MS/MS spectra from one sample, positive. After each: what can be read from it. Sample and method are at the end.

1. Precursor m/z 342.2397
86.097	16	C5H12N+
183.149	11	C10H19N2O+ (C7H13NO3 lost)
211.144	11	C11H19N2O2+ (C6H13NO2 lost)
229.155	100	C11H21N2O3+ (C6H11NO lost)
342.239	19	C17H32N3O4+ precursor
-> diprotin A, C17H31N3O4, [M+H]+, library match (level 2). SMILES CCC(C)C(N)C(=O)N1CCCC1C(=O)NC(C(=O)O)C(C)CC A positional isomer or stereoisomer could give the same spectrum. Belongs to Organic acids and derivatives / Carboxylic acids and derivatives. Observed at 252 s.

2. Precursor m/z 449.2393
86.097	8	C5H12N+
120.081	5	C8H10N+
127.087	100	C6H11N2O+
129.102	2
136.076	56	C8H10NO+
155.082	93	C7H11N2O2+
233.130	5	C13H17N2O2+
290.151	9	C15H20N3O3+ (C7H13NO3 lost)
295.166	10	C15H23N2O4+ (C7H10N2O2 lost)
311.784	2
311.813	2
318.145	26	C16H20N3O4+ (C6H13NO2 lost)
403.234	2
431.228	6	C22H31N4O5+ (H2O lost)
449.241	10	C22H33N4O6+ precursor
-> C22H33N4O6+; most likely C22H32N4O6 as [M+H]+. No structure assigned. Likely class: Polypeptides. Observed at 253 s.
Chance of each structure for C22H32N4O6 [M+H]+: 0.09 CCC(C)C(NC(=O)C(Cc1ccc(O)cc1)NC(=O)C1CCCN1C(=O)CN)C(=O)O (in silico); 0.06 CC(C)CC(NC(=O)C(Cc1ccc(O)cc1)NC(=O)C1CCCN1C(=O)CN)C(=O)O (in silico); 0.85 other

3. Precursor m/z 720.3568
86.097	7	C5H12N+
127.087	23	C6H11N2O+
129.102	7	C6H13N2O+
136.076	22	C8H10NO+
155.082	100	C7H11N2O2+
172.108	19	C7H14N3O2+
212.103	32	C9H14N3O3+
226.156	19	C11H20N3O2+
235.145	7	C13H19N2O2+
254.150	34	C12H20N3O3+
265.166	12	C13H21N4O2+
283.177	44	C13H23N4O3+
297.192	7
311.172	21	C14H23N4O4+
325.188	7	C15H25N4O4+
379.235	7	C19H31N4O4+
389.218	8
396.261	24
424.256	27
550.251	28	C25H36N5O9+ (C8H14N2O2 lost)
587.320	7
720.356	27	C33H50N7O11+ precursor
-> C33H50N7O11+; most likely C33H49N7O11 as [M+H]+. No structure assigned. Likely class: Polypeptides. Observed at 253 s.

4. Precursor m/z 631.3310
86.097	100	C5H12N+
157.097	68	C7H13N2O2+
183.150	25	C10H19N2O+
185.092	40	C8H13N2O3+
201.123	16	C9H17N2O3+
211.145	9	C11H19N2O2+
219.134	3
225.161	4
229.119	13	C10H17N2O4+
252.171	3
280.166	13	C14H22N3O3+
298.141	3
298.176	14
316.151	4
326.172	29	C15H24N3O5+
395.193	6
413.204	47
439.257	3
498.292	13
508.278	7	C24H38N5O7+ (C3H9NO4 lost)
526.287	29	C24H40N5O8+ (C3H7NO3 lost)
631.330	26	C27H47N6O11+ precursor
-> C27H47N6O11+; most likely C27H46N6O11 as [M+H]+. No structure assigned. Likely class: Polypeptides. Observed at 255 s.

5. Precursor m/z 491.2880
84.045	3
86.097	39	C5H12N+
98.060	8	C5H8NO+
126.055	4
136.076	3
169.134	100	C9H17N2O+
182.081	8	C9H12NO3+
183.149	43	C10H19N2O+
187.144	3
197.129	64	C10H17N2O2+
210.087	4
211.091	4
211.144	48	C11H19N2O2+
215.139	4	C10H19N2O3+
228.099	6	C9H14N3O4+
229.101	4
281.150	16	C14H21N2O4+
310.213	18	C16H28N3O3+ (C9H11NO3 lost)
342.186	4	C24H24NO+ (CH15N3O5 lost)
378.203	43	C19H28N3O5+ (C6H11NO lost)
392.219	5	C20H30N3O5+ (C5H9NO lost)
491.287	57	C25H39N4O6+ precursor
-> C25H39N4O6+; most likely C25H38N4O6 as [M+H]+. No structure assigned. Likely class: Polypeptides. Observed at 257 s.
Chance of each structure for C25H38N4O6 [M+H]+: 0.06 CC(C)CC(N)C(=O)N1CCCC1C(=O)NC(C(=O)NC(Cc1ccc(O)cc1)C(=O)O)C(C)C (in silico); 0.06 CCC(C)C(N)C(=O)N1CCCC1C(=O)NC(C(=O)NC(Cc1ccc(O)cc1)C(=O)O)C(C)C (in silico); 0.88 other

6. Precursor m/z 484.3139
86.097	68	C5H12N+
120.081	6	C8H10N+
141.102	49	C7H13N2O+
157.134	13	C8H17N2O+
169.097	100	C8H13N2O2+
183.150	51	C10H19N2O+
185.129	17	C9H17N2O2+
199.181	5	C11H23N2O+
203.139	23	C9H19N2O3+
211.145	61	C11H19N2O2+
213.124	4	C10H17N2O3+
254.187	5	C13H24N3O2+
264.171	4	C14H22N3O2+
274.176	6	C12H24N3O4+
282.182	91	C14H24N3O3+
300.193	8	C14H26N3O4+ (C9H16N2O2 lost)
324.229	5	C17H30N3O3+ (C6H12N2O3 lost)
325.067	6
367.271	26	C19H35N4O3+ (C4H7NO3 lost)
371.229	35	C17H31N4O5+ (C6H11NO lost)
395.266	24	C20H35N4O4+ (C3H7NO2 lost)
484.314	78	C23H42N5O6+ precursor
-> C23H42N5O6+; most likely C23H41N5O6 as [M+H]+. No structure assigned. Likely class: Polypeptides. Observed at 259 s.
Chance of each structure for C23H41N5O6 [M+H]+: 0.09 CCC(C)C(N)C(=O)N1CCCC1C(=O)NC(C)C(=O)NC(C(=O)NC(C)C(=O)O)C(C)CC (in silico); 0.03 CCC(C)C(NC(=O)C(C)NC(=O)C1CCCN1C(=O)C(N)CC(C)C)C(=O)NC(C)C(=O)O (in silico); 0.88 other

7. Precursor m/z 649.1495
86.097	9	C5H12N+
120.081	8	C8H10N+
128.032	26	C3H7NNaO3+
159.006	11	C7H4NaO3+
169.134	5	C9H17N2O+
187.144	7	C9H19N2O2+
197.053	26	C6H10N2NaO4+
215.064	45	C6H12N2NaO5+
215.141	6	C13H20NaO+
233.166	5	C14H21N2O+
246.039	19	C10H9NNaO5+
264.048	21	C10H11NNaO6+
321.058	60
333.073	5
339.069	12
351.081	44	C13H16N2NaO8+
408.091	38	C16H19NNaO10+
426.101	43	C16H21NNaO11+
513.134	45
536.321	5
631.303	6
649.150	100	C26H30N2NaO16+ precursor
-> C26H30N2NaO16+; most likely C26H30N2O16 as [M+Na]+. No structure assigned. Observed at 261 s.
Chance of each structure for C26H30N2O16 [M+Na]+: 0.10 O=C(NC(COC(=O)C(CO)NC(=O)c1cc(C2OC(CO)C(O)C(O)C2O)cc(O)c1O)C(=O)O)c1cccc(O)c1O; 0.07 O=C(NC(COC(=O)C(CO)NC(=O)c1cccc(O)c1O)C(=O)O)c1cc(C2OC(CO)C(O)C(O)C2O)cc(O)c1O; 0.83 other

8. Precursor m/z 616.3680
86.097	8	C5H12N+
145.097	13	C6H13N2O2+
169.098	13	C8H13N2O2+
173.093	15	C7H13N2O3+
183.113	8	C9H15N2O2+
186.124	16	C8H16N3O2+
197.092	16	C9H13N2O3+
201.124	9	C9H17N2O3+
203.140	6	C9H19N2O3+
214.119	100	C9H16N3O3+
254.151	7	C12H20N3O3+
268.166	5	C13H22N3O3+
297.157	13	C13H21N4O4+
304.188	7
313.187	18
368.194	13	C16H26N5O5+
386.202	6
396.224	6
414.236	10	C18H32N5O6+
467.264	11
468.245	6	C21H34N5O7+ (C6H16N2O2 lost)
485.271	14	C21H37N6O7+ (C6H13NO2 lost)
-> C27H50N7O9+; most likely C27H49N7O9 as [M+H]+. No structure assigned. Observed at 261 s.

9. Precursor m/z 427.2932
86.097	51	C5H12N+
98.060	8	C5H8NO+
120.081	14	C8H10N+
132.134	4
136.075	4
169.134	100	C9H17N2O+
172.810	4
183.149	57	C10H19N2O+
197.129	87	C10H17N2O2+
211.144	59	C11H19N2O2+
213.162	4
217.155	12	C10H21N2O3+
231.171	17	C11H23N2O3+ (C10H16N2O2 lost)
310.213	28	C16H28N3O3+ (C5H11NO2 lost)
314.208	42	C15H28N3O4+ (C6H11NO lost)
328.224	31	C16H30N3O4+ (C5H9NO lost)
427.293	69	C21H39N4O5+ precursor
-> C21H39N4O5+; most likely C21H38N4O5 as [M+H]+. No structure assigned. Likely class: Polypeptides. Observed at 262 s.
Chance of each structure for C21H38N4O5 [M+H]+: 0.08 CCC(C)C(N)C(=O)N1CCCC1C(=O)NC(C(=O)NC(C(=O)O)C(C)C)C(C)C (in silico); 0.07 CC(C)CC(N)C(=O)N1CCCC1C(=O)NC(C(=O)NC(C(=O)O)C(C)C)C(C)C (in silico); 0.85 other

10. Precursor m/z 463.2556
84.045	5	C4H6NO+
86.097	18	C5H12N+
110.071	8	C5H8N3+
120.081	61	C8H10N+
127.086	7	C6H11N2O+
153.103	12	C8H13N2O+
155.082	14	C7H11N2O2+
166.087	17	C9H12NO2+
169.134	71	C9H17N2O+
171.113	100	C8H15N2O2+
197.129	37	C10H17N2O2+
199.108	75	C9H15N2O3+
215.140	5	C10H19N2O3+
217.134	17	C13H17N2O+
245.129	10	C14H17N2O2+
265.155	56	C14H21N2O3+ (C9H14N2O3 lost)
280.166	10	C14H22N3O3+ (C9H13NO3 lost)
298.176	50	C14H24N3O4+ (C9H11NO2 lost)
346.175	6	C18H24N3O4+ (C5H11NO2 lost)
362.208	25	C19H28N3O4+ (C4H7NO2 lost)
445.245	7	C23H33N4O5+ (H2O lost)
463.255	88	C23H35N4O6+ precursor
-> C23H35N4O6+; most likely C23H34N4O6 as [M+H]+. No structure assigned. Likely class: Polypeptides. Observed at 262 s.
Chance of each structure for C23H34N4O6 [M+H]+: 0.06 CC(C)C(NC(=O)C1CCCN1C(=O)C(N)C(C)O)C(=O)NC(Cc1ccccc1)C(=O)O (in silico); 0.05 CC(C)C(NC(=O)C(Cc1ccccc1)NC(=O)C1CCCN1C(=O)C(N)C(C)O)C(=O)O (in silico); 0.89 other

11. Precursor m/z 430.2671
86.097	100	C5H12N+
129.066	2
132.102	3
143.118	12	C7H15N2O+
171.113	6	C8H15N2O2+
189.124	10	C8H17N2O3+
197.129	4
242.150	9	C11H20N3O3+ (C8H16N2O3 lost)
271.177	3
299.172	7	C13H23N4O4+ (C6H13NO2 lost)
302.208	5	C14H28N3O4+ (C5H8N2O2 lost)
412.257	5	C19H34N5O5+ (H2O lost)
430.268	4	C19H36N5O6+ precursor
-> C19H36N5O6+; most likely C19H35N5O6 as [M+H]+. No structure assigned. Observed at 263 s.

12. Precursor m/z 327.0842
86.097	25	C5H12N+
103.022	6	C4H7OS+
110.071	13
120.081	7	C8H10N+
161.071	9	C9H9N2O+ (C5H10O2S2 lost)
173.071	42	C10H9N2O+ (C4H10O2S2 lost)
190.032	11	C10H8NOS+ (C4H11NO2S lost)
197.071	10	C12H9N2O+ (C2H10O2S2 lost)
206.888	9
207.059	16	C10H11N2OS+ (C4H8O2S lost)
230.870	5
231.059	10	C12H11N2OS+ (C2H8O2S lost)
234.884	6
247.109	4	C13H15N2O3+ (CH4S2 lost)
249.070	6	C12H13N2O2S+ (C2H6OS lost)
261.070	24	C13H13N2O2S+ (CH6OS lost)
262.878	17
275.087	6
295.057	71	C13H15N2O2S2+ (CH4O lost)
303.923	5
309.074	5
327.085	100	C14H19N2O3S2+ precursor
-> C14H19N2O3S2+; most likely C14H18N2O3S2 as [M+H]+. No structure assigned. Observed at 263 s.

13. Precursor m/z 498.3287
86.097	41	C5H12N+
120.081	16	C8H10N+
121.084	7
136.076	8	C8H10NO+
141.102	17	C7H13N2O+
169.097	20	C8H13N2O2+
169.134	26	C9H17N2O+
171.113	5	C8H15N2O2+
183.150	100	C10H19N2O+
185.165	23	C10H21N2O+
189.123	7	C8H17N2O3+
197.129	17	C10H17N2O2+
211.144	96	C11H19N2O2+
213.160	19	C11H21N2O2+
268.165	8	C13H22N3O3+
272.161	35	C12H22N3O4+
284.197	7	C14H26N3O3+
288.191	9	C13H26N3O4+
310.213	60	C16H28N3O3+ (C8H16N2O3 lost)
395.302	6	C21H39N4O3+ (C3H5NO3 lost)
423.295	10	C22H39N4O4+ (C2H5NO2 lost)
498.330	41	C24H44N5O6+ precursor
-> C24H44N5O6+; most likely C24H43N5O6 as [M+H]+. No structure assigned. Likely class: Polypeptides. Observed at 263 s.

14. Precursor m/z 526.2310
87.056	3
130.065	7	C9H8N+
132.081	9	C9H10N+
136.076	9	C8H10NO+
144.081	13	C10H10N+
159.092	100	C10H11N2+
160.076	3
170.060	6	C11H8NO+
178.087	5	C10H12NO2+
187.087	3
223.108	33	C11H15N2O3+
251.103	6	C12H15N2O4+
259.108	61	C14H15N2O3+
276.135	37	C14H18N3O3+
298.176	4	C14H24N3O4+
411.260	3
437.182	3
-> C26H32N5O7+; most likely C26H31N5O7 as [M+H]+. No structure assigned. Likely class: Polypeptides. Observed at 264 s.
Chance of each structure for C26H31N5O7 [M+H]+: 0.21 CC(NC(=O)C(Cc1c[nH]c2ccccc12)NC(=O)C(Cc1ccc(O)cc1)NC(=O)C(N)CO)C(=O)O (in silico); 0.79 other

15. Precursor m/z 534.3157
86.097	70	C5H12N+
130.086	26	C6H12NO2+
132.102	9	C6H14NO2+
157.097	14	C7H13N2O2+
173.129	100	C8H17N2O2+
175.107	19	C7H15N2O3+
179.035	10
183.113	10	C9H15N2O2+
185.092	50	C8H13N2O3+
201.123	64	C9H17N2O3+
203.102	28	C8H15N2O4+
228.098	10	C9H14N3O4+
245.186	17	C12H25N2O3+
254.114	43	C11H16N3O4+
254.150	12	C12H20N3O3+
272.124	70	C11H18N3O5+
290.138	17
302.989	11
332.220	16
357.214	13	C16H29N4O5+ (C7H15NO4 lost)
385.209	35	C17H29N4O6+ (C6H15NO3 lost)
403.219	13	C17H31N4O7+ (C6H13NO2 lost)
-> C23H44N5O9+; most likely C23H43N5O9 as [M+H]+. No structure assigned. Observed at 265 s.

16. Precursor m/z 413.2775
86.097	94	C5H12N+
116.071	3
120.081	4
132.102	6	C6H14NO2+
141.102	100	C7H13N2O+
157.134	4	C8H17N2O+
159.092	2
169.097	92	C8H13N2O2+
174.079	3
183.149	52	C10H19N2O+
185.129	3
211.144	32	C11H19N2O2+
229.155	9	C11H21N2O3+ (C9H16N2O2 lost)
245.186	23	C12H25N2O3+ (C8H12N2O2 lost)
282.181	35	C14H24N3O3+ (C6H13NO2 lost)
300.192	5	C14H26N3O4+ (C6H11NO lost)
311.777	2
325.068	5
342.239	30	C17H32N3O4+ (C3H5NO lost)
413.276	48	C20H37N4O5+ precursor
-> C20H37N4O5+; most likely C20H36N4O5 as [M+H]+. No structure assigned. Likely class: Polypeptides. Observed at 266 s.

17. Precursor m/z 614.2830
77.947	7
86.097	8	C5H12N+
102.055	8	C4H8NO2+
120.081	49	C8H10N+
136.076	100	C8H10NO+
179.176	4
201.124	46	C9H17N2O3+
223.109	15	C11H15N2O3+
229.119	92	C10H17N2O4+
247.804	4
283.145	43	C17H19N2O2+
311.139	26	C18H19N2O3+
311.743	5
311.773	6
311.801	8
311.830	5
324.060	5
347.163	6
386.172	15	C20H24N3O5+
392.181	23	C19H26N3O6+
511.258	6
614.288	7	C30H40N5O9+ precursor
-> Ion formula C30H40N5O9+; adduct and structure open. Observed at 266 s.
Chance of each structure for C30H39N5O9 [M+H]+: 0.09 CC(C)C(NC(=O)C(N)CCC(=O)O)C(=O)NC(Cc1ccc(O)cc1)C(=O)NCC(=O)NC(Cc1ccccc1)C(=O)O (in silico); 0.07 CC(C)CC(NC(=O)CN)C(=O)NC(Cc1ccccc1)C(=O)NC(Cc1ccc(O)cc1)C(=O)NC(CC(=O)O)C(=O)O; 0.04 CC(C)CC(NC(=O)C(N)CC(=O)O)C(=O)NC(Cc1ccccc1)C(=O)NC(Cc1ccc(O)cc1)C(=O)NCC(=O)O (in silico); 0.04 CC(C)CC(NC(=O)C(Cc1ccccc1)NC(=O)C(Cc1ccc(O)cc1)NC(=O)C(N)CC(=O)O)C(=O)NCC(=O)O; 0.76 other

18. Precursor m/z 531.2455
86.097	4	C5H12N+
112.076	2
119.049	3
120.081	3
130.086	12	C6H12NO2+
136.076	100	C8H10NO+
141.066	2
157.098	4	C7H13N2O2+
166.087	4	C9H12NO2+
175.108	8	C7H15N2O3+
185.092	10	C8H13N2O3+
203.103	5	C8H15N2O4+
237.124	5	C12H17N2O3+
276.135	3
329.150	27	C18H21N2O4+
348.156	9	C17H22N3O5+ (C9H13NO3 lost)
-> C26H35N4O8+; most likely C26H34N4O8 as [M+H]+. No structure assigned. Likely class: Polypeptides. Observed at 267 s.
Chance of each structure for C26H34N4O8 [M+H]+: 0.19 CC(O)C(N)C(=O)NC(C(=O)NC(Cc1ccc(O)cc1)C(=O)NC(Cc1ccccc1)C(=O)O)C(C)O (in silico); 0.81 other

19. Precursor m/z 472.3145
86.097	66	C5H12N+
132.102	6	C6H14NO2+
143.118	37	C7H15N2O+
171.113	100	C8H15N2O2+
185.165	8	C10H21N2O+
189.124	5	C8H17N2O3+
197.129	14	C10H17N2O2+
200.139	3
213.160	4	C11H21N2O2+
225.160	4	C12H21N2O2+
228.134	9	C10H18N3O3+
231.171	20	C11H23N2O3+
239.176	4
242.150	74	C11H20N3O3+
270.181	8	C13H24N3O3+
284.197	13	C14H26N3O3+ (C8H16N2O3 lost)
296.199	3
313.224	39	C15H29N4O3+ (C7H13NO3 lost)
341.219	25	C16H29N4O4+ (C6H13NO2 lost)
355.272	4	C18H35N4O3+ (C4H7NO3 lost)
383.264	3
472.315	5	C22H42N5O6+ precursor
-> C22H42N5O6+; most likely C22H41N5O6 as [M+H]+. No structure assigned. Likely class: Polypeptides. Observed at 267 s.

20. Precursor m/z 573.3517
86.097	38	C5H12N+
112.087	14	C5H10N3+
115.087	4	C5H11N2O+
129.103	6	C6H13N2O+
140.083	5	C6H10N3O+
157.109	8	C6H13N4O+
159.080	4	C11H11O+
159.093	11	C10H11N2+
173.093	6	C7H13N2O3+
183.150	7	C10H19N2O+
199.181	4	C11H23N2O+
225.172	25
227.177	5
242.150	7	C11H20N3O3+
253.168	11	C14H23NO3+•
287.140	6	C16H19N2O3+
302.115	3
327.008	3
456.271	5	C23H34N7O3+ (C5H11NO2 lost)
457.251	4
474.283	12	C23H36N7O4+ (C5H9NO lost)
573.351	100	C28H45N8O5+ precursor
-> C28H45N8O5+; most likely C28H44N8O5 as [M+H]+. No structure assigned. Likely class: Polypeptides. Observed at 268 s.

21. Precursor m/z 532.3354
84.045	22	C4H6NO+
86.097	98	C5H12N+
136.076	28	C8H10NO+
137.079	10
155.118	52	C8H15N2O+
171.077	11	C7H11N2O3+
173.129	100	C8H17N2O2+
183.113	44	C9H15N2O2+
201.124	92	C9H17N2O3+
231.171	19	C11H23N2O3+
266.150	48	C13H20N3O3+
270.145	12	C12H20N3O4+
284.161	81	C13H22N3O4+
302.173	12
314.208	31	C15H28N3O4+
332.218	11	C15H30N3O5+
337.224	10	C17H29N4O3+ (C7H17NO5 lost)
355.235	13	C17H31N4O4+ (C7H15NO4 lost)
373.245	10	C17H33N4O5+ (C7H13NO3 lost)
383.230	42	C18H31N4O5+ (C6H15NO3 lost)
401.240	24	C18H33N4O6+ (C6H13NO2 lost)
532.328	11
-> C24H46N5O8+; most likely C24H45N5O8 as [M+H]+. No structure assigned. Observed at 268 s.

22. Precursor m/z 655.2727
130.066	4
132.081	5	C9H10N+
136.076	100	C8H10NO+
144.081	6	C10H10N+
159.092	58	C10H11N2+
171.077	4
181.060	5	C8H9N2O3+
187.086	5	C11H11N2O+
189.087	3
191.081	7	C10H11N2O2+
199.071	9	C8H11N2O4+
217.082	6	C8H13N2O5+
259.108	29	C14H15N2O3+
276.135	18	C14H18N3O3+
322.155	7	C19H20N3O2+
350.151	9
362.135	12	C17H20N3O6+
380.146	9	C17H22N3O7+
520.217	4
538.231	3
548.212	4
566.224	4
-> C31H39N6O10+; most likely C31H38N6O10 as [M+H]+. No structure assigned. Likely class: Polypeptides. Observed at 269 s.
Chance of each structure for C31H38N6O10 [M+H]+: 0.21 CC(NC(=O)C(Cc1c[nH]c2ccccc12)NC(=O)C(Cc1ccc(O)cc1)NC(=O)C(CO)NC(=O)C(N)CCC(=O)O)C(=O)O (in silico); 0.79 other

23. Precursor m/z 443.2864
86.097	100	C5H12N+
120.081	15	C8H10N+
127.087	4	C6H11N2O+
129.102	4	C6H13N2O+
132.102	3
136.076	4
153.102	3
155.082	5	C7H11N2O2+
171.113	53	C8H15N2O2+
181.097	6	C9H13N2O2+
183.149	39	C10H19N2O+
199.108	41	C9H15N2O3+
211.145	23	C11H19N2O2+
215.140	6	C10H19N2O3+
245.186	28	C12H25N2O3+ (C9H14N2O3 lost)
268.168	4
294.182	9	C15H24N3O3+ (C6H15NO3 lost)
312.193	29	C15H26N3O4+ (C6H13NO2 lost)
330.202	5	C15H28N3O5+ (C6H11NO lost)
342.240	20	C17H32N3O4+ (C4H7NO2 lost)
425.273	4
443.287	55	C21H39N4O6+ precursor
-> C21H39N4O6+; most likely C21H38N4O6 as [M+H]+. No structure assigned. Observed at 270 s.

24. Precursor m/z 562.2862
86.097	41	C5H12N+
98.060	8	C5H8NO+
120.081	68	C8H10N+
127.087	10	C6H11N2O+
148.061	19	C5H10NO4+
155.082	57	C7H11N2O2+
177.102	18	C10H13N2O+
183.150	36	C10H19N2O+
199.108	19	C9H15N2O3+
211.144	25	C11H19N2O2+
223.108	7	C11H15N2O3+
227.103	23	C10H15N2O4+
231.113	8	C13H15N2O2+
268.166	8	C13H22N3O3+
274.154	7	C15H20N3O2+
295.130	19	C14H19N2O5+
302.151	19	C16H20N3O3+
340.187	10	C16H26N3O5+
387.237	9	C20H35O7+ (C7H5N5O lost)
415.233	8
449.203	67	C21H29N4O7+ (C6H11NO lost)
562.287	100	C27H40N5O8+ precursor
-> C27H40N5O8+; most likely C27H39N5O8 as [M+H]+. No structure assigned. Likely class: Polypeptides. Observed at 273 s.
Chance of each structure for C27H39N5O8 [M+H]+: 0.07 CC(C)CC(N)C(=O)N1CCCC1C(=O)NCC(=O)NC(Cc1ccccc1)C(=O)NC(CCC(=O)O)C(=O)O (in silico); 0.04 CCC(C)C(N)C(=O)N1CCCC1C(=O)NCC(=O)NC(Cc1ccccc1)C(=O)NC(CCC(=O)O)C(=O)O (in silico); 0.89 other

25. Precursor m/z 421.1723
86.097	4
243.088	36	C12H11N4O2+ (C7H14O5 lost)
244.096	100	C12H12N4O2+•
245.104	2
362.136	4
378.154	60
379.162	52	C17H23N4O6+ (C2H2O lost)
421.172	19	C19H25N4O7+ precursor
-> C19H25N4O7+; most likely C19H24N4O7 as [M+H]+. No structure assigned. Observed at 274 s.
Chance of each structure for C19H24N4O7 [M+H]+: 0.20 CC(=O)N1c2cc(C)c(C)cc2N(CC(O)C(O)C(O)CO)c2[nH]c(=O)[nH]c(=O)c21 (in silico); 0.80 other

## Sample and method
Organism or sample type: Escherichia coli
Instrument: Q Exactive
Preparation in this study: Culture extracts and standards analysed by LC-MS on a Q Exactive, native mode or chelomics mode with post-column metal (Fe, Cu, Zn) addition.
Run details: method: chelomics; treatment: domoic acid; material: culture extract; strain: Nissle
Project: 01212021 Chelomics-versus-native-metabolomics benchmarking data
Tags: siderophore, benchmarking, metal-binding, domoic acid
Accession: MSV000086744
